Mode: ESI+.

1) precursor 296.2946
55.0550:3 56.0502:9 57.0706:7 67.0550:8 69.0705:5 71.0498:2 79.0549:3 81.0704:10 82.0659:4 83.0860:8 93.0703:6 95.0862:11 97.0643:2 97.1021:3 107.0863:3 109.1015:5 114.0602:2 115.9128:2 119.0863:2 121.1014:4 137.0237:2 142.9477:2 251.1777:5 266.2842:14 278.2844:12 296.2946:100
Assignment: Composition C19H38NO+; not identified further. (p = 1.00). Elutes at 6.1 min.
Fragment ions: 55.0550 = C4H7+ | 56.0502 = C3H6N+ | 57.0706 = C4H9+ | 67.0550 = C5H7+ | 69.0705 = C5H9+ | 71.0498 = C4H7O+ | 79.0549 = C6H7+ | 81.0704 = C6H9+ | 82.0659 = C5H8N+ | 83.0860 = C6H11+ | 93.0703 = C7H9+ | 95.0862 = C7H11+ | 97.0643 = C6H9O+ | 97.1021 = C7H13+ | 107.0863 = C8H11+ | 109.1015 = C8H13+ | 119.0863 = C9H11+ | 121.1014 = C9H13+ | 266.2842 = C18H36N+ (loss of CH2O) | 278.2844 = C19H36N+ (loss of H2O) | 296.2946 = C19H38NO+ precursor

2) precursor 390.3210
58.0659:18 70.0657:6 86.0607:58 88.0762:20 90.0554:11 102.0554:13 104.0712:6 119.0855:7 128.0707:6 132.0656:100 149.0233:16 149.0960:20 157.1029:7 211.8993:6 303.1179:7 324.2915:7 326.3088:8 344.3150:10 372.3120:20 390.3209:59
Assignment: Likely formula C21H43NO5 ([M+H]+, ion C21H44NO5+). (p = 0.94). Elutes at 5.8 min.
Fragment ions: 58.0659 = C3H8N+ | 70.0657 = C4H8N+ | 86.0607 = C4H8NO+ | 88.0762 = C4H10NO+ | 90.0554 = C3H8NO2+ | 102.0554 = C4H8NO2+ | 104.0712 = C4H10NO2+ | 119.0855 = C9H11+ | 128.0707 = C6H10NO2+ | 132.0656 = C5H10NO3+ | 149.0960 = C10H13O+ | 324.2915 = C20H38NO2+ (loss of CH6O3) | 372.3120 = C21H42NO4+ (loss of H2O) | 390.3209 = C21H44NO5+ precursor
Structure candidates for C21H43NO5 [M+H]+, most likely first: CCCCCCCCCCCCCCC(O)C(O)C(CO)NC(C)C(=O)O (in silico): 18% | something else: 82%

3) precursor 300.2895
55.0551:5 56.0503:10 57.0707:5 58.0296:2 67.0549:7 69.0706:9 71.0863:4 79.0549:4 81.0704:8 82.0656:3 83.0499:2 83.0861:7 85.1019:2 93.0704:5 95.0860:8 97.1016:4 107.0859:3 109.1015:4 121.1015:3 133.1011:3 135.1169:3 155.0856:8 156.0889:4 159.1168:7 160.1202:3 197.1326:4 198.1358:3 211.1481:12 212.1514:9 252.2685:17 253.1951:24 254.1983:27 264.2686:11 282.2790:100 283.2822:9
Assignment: Composition C18H38NO2+; not identified further. (p = 1.00). Elutes at 5.9 min.
Fragment ions: 55.0551 = C4H7+ | 56.0503 = C3H6N+ | 57.0707 = C4H9+ | 67.0549 = C5H7+ | 69.0706 = C5H9+ | 81.0704 = C6H9+ | 83.0861 = C6H11+ | 93.0704 = C7H9+ | 95.0860 = C7H11+ | 97.1016 = C7H13+ | 252.2685 = C17H34N+ (loss of CH4O2) | 264.2686 = C18H34N+ (loss of 2 H2O) | 282.2790 = C18H36NO+ (loss of H2O)

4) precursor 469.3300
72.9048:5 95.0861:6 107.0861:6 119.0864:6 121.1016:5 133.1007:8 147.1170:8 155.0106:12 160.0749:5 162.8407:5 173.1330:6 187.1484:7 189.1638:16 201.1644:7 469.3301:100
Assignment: Composition C30H45O4+; not identified further. (p = 0.91). Elutes at 6.8 min.
Fragment ions: 95.0861 = C7H11+ | 107.0861 = C8H11+ | 119.0864 = C9H11+ | 121.1016 = C9H13+ | 133.1007 = C10H13+ | 147.1170 = C11H15+ | 173.1330 = C13H17+ | 187.1484 = C14H19+ | 189.1638 = C14H21+ | 201.1644 = C15H21+ | 469.3301 = C30H45O4+ precursor

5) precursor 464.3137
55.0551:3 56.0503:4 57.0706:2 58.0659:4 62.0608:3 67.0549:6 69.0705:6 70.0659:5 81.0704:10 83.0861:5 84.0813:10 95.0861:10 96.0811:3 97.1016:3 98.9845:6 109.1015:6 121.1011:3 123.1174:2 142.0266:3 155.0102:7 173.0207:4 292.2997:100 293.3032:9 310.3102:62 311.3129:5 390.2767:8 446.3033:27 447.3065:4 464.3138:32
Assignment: Likely formula C23H46NO6P ([M+H]+, ion C23H47NO6P+). (p = 0.98). Elutes at 6.5 min.
Fragment ions: 67.0549 = C5H7+ | 69.0705 = C5H9+ | 70.0659 = C4H8N+ | 81.0704 = C6H9+ | 83.0861 = C6H11+ | 84.0813 = C5H10N+ | 95.0861 = C7H11+ | 98.9845 = H4O4P+ | 109.1015 = C8H13+ | 155.0102 = C3H8O5P+ | 173.0207 = C3H10O6P+ | 292.2997 = C20H38N+ | 310.3102 = C20H40NO+ | 390.2767 = C20H41NO4P+ (loss of C3H6O2) | 446.3033 = C23H45NO5P+ (loss of H2O) | 464.3138 = C23H47NO6P+ precursor
Structure candidates for C23H46NO6P [M+H]+, most likely first: CCCCCC=CCC=CCCCCCCCCNCCOP(=O)(O)OCC(O)CO (in silico): 13% | something else: 87%

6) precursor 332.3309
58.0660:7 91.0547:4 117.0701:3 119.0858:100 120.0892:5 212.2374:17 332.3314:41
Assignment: Composition C23H42N+; not identified further. Likely class: Benzene and substituted derivatives. (p = 1.00). Elutes at 6.6 min.
Fragment ions: 58.0660 = C3H8N+ | 119.0858 = C9H11+ | 212.2374 = C14H30N+ | 332.3314 = C23H42N+ precursor

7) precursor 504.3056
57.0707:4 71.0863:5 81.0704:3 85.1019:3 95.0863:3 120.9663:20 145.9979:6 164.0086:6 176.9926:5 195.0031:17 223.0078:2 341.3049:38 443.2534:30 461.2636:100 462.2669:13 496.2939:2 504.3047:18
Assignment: [M+Na]+ of LPE 18:0, C23H48NO7P; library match, given at the level the spectrum supports. Class: lysophosphatidylethanolamine. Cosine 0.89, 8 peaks. Elutes at 6.8 min.
Fragment ions: 145.9979 = C2H6NNaO3P+ | 164.0086 = C2H8NNaO4P+ | 176.9926 = C3H7NaO5P+ | 195.0031 = C3H9NaO6P+ | 341.3049 = C21H41O3+ | 443.2534 = C21H41NaO6P+ (loss of C2H7NO) | 461.2636 = C21H43NaO7P+ (loss of C2H5N) | 504.3047 = C23H48NNaO7P+ precursor

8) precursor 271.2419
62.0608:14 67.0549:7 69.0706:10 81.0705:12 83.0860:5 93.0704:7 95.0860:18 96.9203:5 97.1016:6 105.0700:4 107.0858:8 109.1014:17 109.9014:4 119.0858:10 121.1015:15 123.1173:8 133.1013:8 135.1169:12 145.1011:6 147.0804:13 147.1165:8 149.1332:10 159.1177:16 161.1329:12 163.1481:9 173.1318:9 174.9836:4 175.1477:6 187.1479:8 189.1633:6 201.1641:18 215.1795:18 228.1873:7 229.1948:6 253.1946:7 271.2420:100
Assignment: Composition C20H31+; not identified further. (p = 1.00). Elutes at 6.4 min.
Fragment ions: 67.0549 = C5H7+ | 69.0706 = C5H9+ | 81.0705 = C6H9+ | 83.0860 = C6H11+ | 93.0704 = C7H9+ | 95.0860 = C7H11+ | 97.1016 = C7H13+ | 105.0700 = C8H9+ | 107.0858 = C8H11+ | 109.1014 = C8H13+ | 119.0858 = C9H11+ | 121.1015 = C9H13+ | 123.1173 = C9H15+ | 133.1013 = C10H13+ | 135.1169 = C10H15+ | 145.1011 = C11H13+ | 147.1165 = C11H15+ | 149.1332 = C11H17+ | 159.1177 = C12H15+ | 161.1329 = C12H17+ | 163.1481 = C12H19+ | 175.1477 = C13H19+ (loss of C7H12) | 187.1479 = C14H19+ (loss of C6H12) | 189.1633 = C14H21+ (loss of C6H10) | 201.1641 = C15H21+ (loss of C5H10) | 215.1795 = C16H23+ (loss of C4H8) | 228.1873 = C17H24+• | 229.1948 = C17H25+ (loss of C3H6) | 271.2420 = C20H31+ precursor

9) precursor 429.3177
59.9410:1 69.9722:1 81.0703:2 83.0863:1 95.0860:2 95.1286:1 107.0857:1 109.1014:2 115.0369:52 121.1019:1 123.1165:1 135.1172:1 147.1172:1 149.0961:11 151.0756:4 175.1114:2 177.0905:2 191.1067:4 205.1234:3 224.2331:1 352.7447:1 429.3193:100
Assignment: Likely formula C22H46O6 ([M+Na]+, ion C22H46NaO6+). (p = 0.91). Elutes at 6.8 min.
Fragment ions: 95.0860 = C7H11+ | 115.0369 = C3H8NaO3+ | 149.0961 = C10H13O+ | 151.0756 = C9H11O2+ | 429.3193 = C22H46NaO6+ precursor

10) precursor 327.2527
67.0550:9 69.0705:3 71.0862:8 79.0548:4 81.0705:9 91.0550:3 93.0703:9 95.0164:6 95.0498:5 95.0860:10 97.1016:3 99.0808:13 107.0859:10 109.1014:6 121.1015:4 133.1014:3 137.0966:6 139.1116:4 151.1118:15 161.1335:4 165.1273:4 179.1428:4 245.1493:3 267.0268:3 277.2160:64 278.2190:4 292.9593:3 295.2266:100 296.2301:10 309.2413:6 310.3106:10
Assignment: Likely formula C19H34O4 ([M+H]+, ion C19H35O4+). (p = 0.96). Elutes at 6.9 min.
Fragment ions: 67.0550 = C5H7+ | 71.0862 = C5H11+ | 81.0705 = C6H9+ | 93.0703 = C7H9+ | 95.0498 = C6H7O+ | 95.0860 = C7H11+ | 99.0808 = C6H11O+ | 107.0859 = C8H11+ | 109.1014 = C8H13+ | 121.1015 = C9H13+ | 137.0966 = C9H13O+ | 139.1116 = C9H15O+ | 151.1118 = C10H15O+ | 161.1335 = C12H17+ | 165.1273 = C11H17O+ | 179.1428 = C12H19O+ | 277.2160 = C18H29O2+ (loss of CH6O2) | 295.2266 = C18H31O3+ (loss of CH4O)

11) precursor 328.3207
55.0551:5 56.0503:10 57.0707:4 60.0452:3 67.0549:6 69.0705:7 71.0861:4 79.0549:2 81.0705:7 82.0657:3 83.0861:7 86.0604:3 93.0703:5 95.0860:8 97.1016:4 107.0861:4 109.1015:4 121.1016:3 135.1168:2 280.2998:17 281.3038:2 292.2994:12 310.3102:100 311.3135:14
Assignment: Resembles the [M+H]+ spectrum of SPB 17:1;O2 (m/z 286.2741); the precursor differs by +C3H6. Ion C20H42NO2+, neutral C20H41NO2. Most simply C3H6 more (longer chain), position undetermined. The link is tentative. Elutes at 6.5 min.
Fragment ions: 55.0551 = C4H7+ | 56.0503 = C3H6N+ | 57.0707 = C4H9+ | 60.0452 = C2H6NO+ | 67.0549 = C5H7+ | 69.0705 = C5H9+ | 71.0861 = C5H11+ | 79.0549 = C6H7+ | 81.0705 = C6H9+ | 82.0657 = C5H8N+ | 83.0861 = C6H11+ | 86.0604 = C4H8NO+ | 93.0703 = C7H9+ | 95.0860 = C7H11+ | 97.1016 = C7H13+ | 107.0861 = C8H11+ | 109.1015 = C8H13+ | 121.1016 = C9H13+ | 135.1168 = C10H15+ | 280.2998 = C19H38N+ (loss of CH4O2) | 310.3102 = C20H40NO+ (loss of H2O)

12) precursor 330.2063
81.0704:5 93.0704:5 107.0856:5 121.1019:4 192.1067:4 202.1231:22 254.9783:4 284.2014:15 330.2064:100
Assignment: Likely formula C20H27NO3 ([M+H]+, ion C20H28NO3+). (p = 0.73). Elutes at 5.9 min.
Fragment ions: 81.0704 = C6H9+ | 93.0704 = C7H9+ | 107.0856 = C8H11+ | 121.1019 = C9H13+ | 202.1231 = C13H16NO+ | 284.2014 = C19H26NO+ (loss of CH2O2) | 330.2064 = C20H28NO3+ precursor
Structure candidates for C20H27NO3 [M+H]+, most likely first: CC(C)c1ccc2c(c1)NC(=O)CC1C(C)(C(=O)O)CCCC21C: 30% | CC(C)c1ccc2c(c1)C(=NO)CC1C(C)(C(=O)O)CCCC21C: 14% | CC1(C(=O)O)CCCC2(C)C1CCC1(C)C3=C(CCC12)C(=O)N=C3 (in silico): 7% | something else: 49%

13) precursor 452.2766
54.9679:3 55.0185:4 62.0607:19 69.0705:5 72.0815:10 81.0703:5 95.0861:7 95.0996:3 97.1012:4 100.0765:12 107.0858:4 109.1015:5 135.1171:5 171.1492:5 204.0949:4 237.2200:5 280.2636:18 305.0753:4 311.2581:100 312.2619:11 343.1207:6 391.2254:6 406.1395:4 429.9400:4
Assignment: lysophosphatidylethanolamine; LPE 16:1; C21H42NO7P; [M+H]+. Elutes at 6.1 min.
Fragment ions: 62.0607 = C2H8NO+ | 69.0705 = C5H9+ | 72.0815 = C4H10N+ | 81.0703 = C6H9+ | 95.0861 = C7H11+ | 97.1012 = C7H13+ | 100.0765 = C5H10NO+ | 109.1015 = C8H13+ | 135.1171 = C10H15+ | 280.2636 = C18H34NO+ | 311.2581 = C19H35O3+ | 391.2254 = C19H36O6P+ (loss of C2H7NO)

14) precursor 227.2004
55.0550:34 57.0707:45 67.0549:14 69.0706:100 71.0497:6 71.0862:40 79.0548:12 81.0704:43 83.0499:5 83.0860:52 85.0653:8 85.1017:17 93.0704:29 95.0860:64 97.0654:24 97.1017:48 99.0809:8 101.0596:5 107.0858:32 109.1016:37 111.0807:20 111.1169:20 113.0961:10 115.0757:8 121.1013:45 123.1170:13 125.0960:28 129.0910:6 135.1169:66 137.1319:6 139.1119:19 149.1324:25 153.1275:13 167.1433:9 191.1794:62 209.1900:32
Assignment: Composition C14H27O2+; not identified further. (p = 1.00). Elutes at 6.9 min.
Fragment ions: 55.0550 = C4H7+ | 57.0707 = C4H9+ | 67.0549 = C5H7+ | 69.0706 = C5H9+ | 71.0497 = C4H7O+ | 71.0862 = C5H11+ | 79.0548 = C6H7+ | 81.0704 = C6H9+ | 83.0499 = C5H7O+ | 83.0860 = C6H11+ | 85.0653 = C5H9O+ | 85.1017 = C6H13+ | 93.0704 = C7H9+ | 95.0860 = C7H11+ | 97.0654 = C6H9O+ | 97.1017 = C7H13+ | 99.0809 = C6H11O+ | 101.0596 = C5H9O2+ | 107.0858 = C8H11+ | 109.1016 = C8H13+ | 111.0807 = C7H11O+ | 111.1169 = C8H15+ | 113.0961 = C7H13O+ | 115.0757 = C6H11O2+ | 121.1013 = C9H13+ | 123.1170 = C9H15+ | 125.0960 = C8H13O+ | 129.0910 = C7H13O2+ (loss of C7H14) | 137.1319 = C10H17+ (loss of C4H10O2) | 139.1119 = C9H15O+ (loss of C5H12O) | 149.1324 = C11H17+ (loss of C3H10O2) | 153.1275 = C10H17O+ (loss of C4H10O) | 167.1433 = C11H19O+ (loss of C3H8O) | 191.1794 = C14H23+ (loss of 2 H2O) | 209.1900 = C14H25O+ (loss of H2O)

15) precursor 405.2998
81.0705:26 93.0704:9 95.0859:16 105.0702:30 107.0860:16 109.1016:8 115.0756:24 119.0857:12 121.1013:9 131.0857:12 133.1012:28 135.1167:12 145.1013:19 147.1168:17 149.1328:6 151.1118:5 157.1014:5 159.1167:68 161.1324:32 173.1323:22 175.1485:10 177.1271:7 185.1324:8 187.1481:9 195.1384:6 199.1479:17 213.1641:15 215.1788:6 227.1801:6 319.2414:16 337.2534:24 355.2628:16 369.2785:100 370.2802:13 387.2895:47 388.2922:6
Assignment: Composition C25H41O4+; not identified further. Likely class: Steroids and steroid derivatives. (p = 1.00). Elutes at 5.6 min.
Fragment ions: 81.0705 = C6H9+ | 93.0704 = C7H9+ | 95.0859 = C7H11+ | 105.0702 = C8H9+ | 107.0860 = C8H11+ | 109.1016 = C8H13+ | 115.0756 = C6H11O2+ | 119.0857 = C9H11+ | 121.1013 = C9H13+ | 131.0857 = C10H11+ | 133.1012 = C10H13+ | 135.1167 = C10H15+ | 145.1013 = C11H13+ | 147.1168 = C11H15+ | 149.1328 = C11H17+ | 151.1118 = C10H15O+ | 157.1014 = C12H13+ | 159.1167 = C12H15+ | 161.1324 = C12H17+ | 173.1323 = C13H17+ | 175.1485 = C13H19+ | 177.1271 = C12H17O+ | 185.1324 = C14H17+ | 187.1481 = C14H19+ | 195.1384 = C12H19O2+ | 199.1479 = C15H19+ | 213.1641 = C16H21+ | 227.1801 = C17H23+ | 337.2534 = C24H33O+ (loss of CH8O3) | 355.2628 = C24H35O2+ (loss of CH6O2) | 369.2785 = C25H37O2+ (loss of 2 H2O) | 387.2895 = C25H39O3+ (loss of H2O)

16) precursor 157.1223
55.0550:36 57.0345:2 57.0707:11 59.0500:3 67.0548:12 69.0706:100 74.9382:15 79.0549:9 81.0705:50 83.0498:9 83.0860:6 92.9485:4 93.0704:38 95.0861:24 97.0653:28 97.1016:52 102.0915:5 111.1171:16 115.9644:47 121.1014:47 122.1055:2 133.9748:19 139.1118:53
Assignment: Likely formula C9H16O2 ([M+H]+, ion C9H17O2+). Likely class: Lactones. (p = 0.91). Elutes at 7.0 min.
Fragment ions: 55.0550 = C4H7+ | 57.0707 = C4H9+ | 67.0548 = C5H7+ (loss of C4H10O2) | 69.0706 = C5H9+ (loss of C4H8O2) | 79.0549 = C6H7+ (loss of C3H10O2) | 81.0705 = C6H9+ (loss of C3H8O2) | 83.0498 = C5H7O+ (loss of C4H10O) | 83.0860 = C6H11+ (loss of C3H6O2) | 93.0704 = C7H9+ (loss of C2H8O2) | 95.0861 = C7H11+ (loss of C2H6O2) | 97.0653 = C6H9O+ (loss of C3H8O) | 97.1016 = C7H13+ (loss of C2H4O2) | 111.1171 = C8H15+ (loss of CH2O2) | 121.1014 = C9H13+ (loss of 2 H2O) | 139.1118 = C9H15O+ (loss of H2O)
Structure candidates for C9H16O2 [M+H]+, most likely first: Delta-nonalactone, CCCCC1CCCC(=O)O1: 28% | -Nonanolactone, CCCCCC1CCC(=O)O1: 14% | 3-Methyl-4-octanolide, CCCCC1OC(=O)CC1C: 5% | 4-Hydroxynonenal, CCCCCC(O)C=CC=O: 3% | something else: 50%

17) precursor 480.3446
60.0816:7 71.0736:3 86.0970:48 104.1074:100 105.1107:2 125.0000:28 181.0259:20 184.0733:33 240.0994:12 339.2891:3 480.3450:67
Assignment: Composition C24H51NO6P+; not identified further. (p = 1.00). Elutes at 6.4 min.
Fragment ions: 60.0816 = C3H10N+ | 86.0970 = C5H12N+ | 104.1074 = C5H14NO+ | 125.0000 = C2H6O4P+ | 181.0259 = C5H10O5P+ | 184.0733 = C5H15NO4P+ | 240.0994 = C8H19NO5P+ | 480.3450 = C24H51NO6P+ precursor

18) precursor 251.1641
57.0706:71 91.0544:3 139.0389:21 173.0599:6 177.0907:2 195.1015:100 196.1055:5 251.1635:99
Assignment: Putatively 3,5-Di-Tert-Butyl-4-Hydroxybenzoic Acid (C15H22O3, [M+H]+): CC(C)(C)c1cc(C(=O)O)cc(C(C)(C)C)c1O. Compound class: Benzene and substituted derivatives. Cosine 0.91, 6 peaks. Elutes at 5.6 min.
Fragment ions: 57.0706 = C4H9+ from *C(C)(C)C | 139.0389 = C7H7O3+ | 177.0907 = C11H13O2+ (loss of C4H10O) | 195.1015 = C11H15O3+ from *c1cc(C(=O)O)cc(C(C)(C)C)c1O | 251.1635 = C15H23O3+ precursor

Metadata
Organism or sample type: Rattus norvegicus
MS platform: Q Exactive
Run details: treatment: control diet; method: C18 reverse phase, positive mode, Q Exactive; time: time point 2; latitude and longitude as deposited: 42.06 N, 87.67 W; strain: Sprague Dawley; material: feces; extract: methanol-water methanol-water (1:1)
Dataset: ONR Primary - Stool and Plasma
Tags: ONR, GNPS, Metabolomics, Rat, Feces, Blood
Repository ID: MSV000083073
